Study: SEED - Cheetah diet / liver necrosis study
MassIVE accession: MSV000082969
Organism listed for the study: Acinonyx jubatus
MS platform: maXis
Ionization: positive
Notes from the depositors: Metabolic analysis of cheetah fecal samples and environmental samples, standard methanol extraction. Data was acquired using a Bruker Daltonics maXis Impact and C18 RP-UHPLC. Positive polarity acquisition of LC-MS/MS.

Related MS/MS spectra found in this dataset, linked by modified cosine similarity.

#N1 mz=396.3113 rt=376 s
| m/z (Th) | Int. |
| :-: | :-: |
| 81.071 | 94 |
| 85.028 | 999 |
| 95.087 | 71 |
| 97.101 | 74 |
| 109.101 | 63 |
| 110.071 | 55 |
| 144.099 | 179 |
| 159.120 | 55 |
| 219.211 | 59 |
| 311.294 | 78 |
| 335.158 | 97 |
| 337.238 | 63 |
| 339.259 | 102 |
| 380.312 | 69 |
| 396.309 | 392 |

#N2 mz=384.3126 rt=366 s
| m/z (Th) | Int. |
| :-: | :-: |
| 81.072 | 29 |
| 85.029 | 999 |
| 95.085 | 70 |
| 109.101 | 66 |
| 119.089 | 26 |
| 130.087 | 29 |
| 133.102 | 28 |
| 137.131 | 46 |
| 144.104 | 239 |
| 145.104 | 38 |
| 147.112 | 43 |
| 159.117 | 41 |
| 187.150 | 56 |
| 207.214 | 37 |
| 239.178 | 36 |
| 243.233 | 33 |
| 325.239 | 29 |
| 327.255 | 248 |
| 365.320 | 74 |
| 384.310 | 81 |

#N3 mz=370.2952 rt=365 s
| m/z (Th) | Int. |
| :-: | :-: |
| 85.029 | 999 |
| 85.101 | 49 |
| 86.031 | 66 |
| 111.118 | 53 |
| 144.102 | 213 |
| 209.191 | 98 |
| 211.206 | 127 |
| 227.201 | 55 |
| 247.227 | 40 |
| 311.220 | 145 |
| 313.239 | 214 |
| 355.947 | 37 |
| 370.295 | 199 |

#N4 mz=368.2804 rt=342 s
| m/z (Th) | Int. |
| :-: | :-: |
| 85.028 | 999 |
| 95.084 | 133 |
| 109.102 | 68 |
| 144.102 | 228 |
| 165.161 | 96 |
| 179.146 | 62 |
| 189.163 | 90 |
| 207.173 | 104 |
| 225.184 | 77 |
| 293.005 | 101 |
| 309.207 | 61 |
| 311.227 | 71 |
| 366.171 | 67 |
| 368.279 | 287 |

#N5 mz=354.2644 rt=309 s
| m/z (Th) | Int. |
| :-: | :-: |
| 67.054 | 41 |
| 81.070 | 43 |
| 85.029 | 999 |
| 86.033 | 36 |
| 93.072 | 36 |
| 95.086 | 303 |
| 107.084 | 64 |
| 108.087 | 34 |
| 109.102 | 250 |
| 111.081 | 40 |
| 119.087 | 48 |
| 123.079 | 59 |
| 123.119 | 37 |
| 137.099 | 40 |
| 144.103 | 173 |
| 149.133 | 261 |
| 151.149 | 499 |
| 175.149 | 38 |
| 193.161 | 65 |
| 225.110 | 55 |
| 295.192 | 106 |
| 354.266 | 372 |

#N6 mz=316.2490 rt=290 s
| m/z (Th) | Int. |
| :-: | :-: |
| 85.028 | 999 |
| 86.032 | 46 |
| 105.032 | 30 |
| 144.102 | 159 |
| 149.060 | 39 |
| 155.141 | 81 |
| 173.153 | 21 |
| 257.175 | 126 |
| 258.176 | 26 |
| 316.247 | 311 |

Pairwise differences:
N1 vs N2: delta m/z 11.999, +C
N2 vs N4: delta m/z 16.032, +CH4
N3 vs N4: delta m/z 2.015, +H2
N4 vs N5: delta m/z 14.016, +CH2
N3 vs N6: delta m/z 54.046, +C4H6

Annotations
N2: CAR 15:1, C22H41NO4, [M+H]+; acylcarnitine by its class-specific fragments.
N1: Peaks explained: 311.294 C20H39O2+, 97.101 C7H13+, 85.028 C4H5O2+, 81.071 C6H9+. The ion is C23H42NO4+. Class: Fatty Acyls.
N4: Peaks explained: 189.163 C14H21+, 144.102 C7H14NO2+, 85.028 C4H5O2+. [M+H]+ of CAR 14:2, C21H37NO4 (rule-based lipid annotation).
N3: Main product ions: 313.239 C18H33O4+, 211.206 C14H27O+, 144.102 C7H14NO2+, 85.029 C4H5O2+. Level 3: CAR 14:1 | C21H39NO4 | [M+H]+.
N5: CAR 13:2, C20H35NO4, [M+H]+; acylcarnitine by its class-specific fragments.
N6: Fragment formulas: 144.102 C7H14NO2+, 85.028 C4H5O2+. acylcarnitine; CAR 10:0; C17H33NO4; [M+H]+.
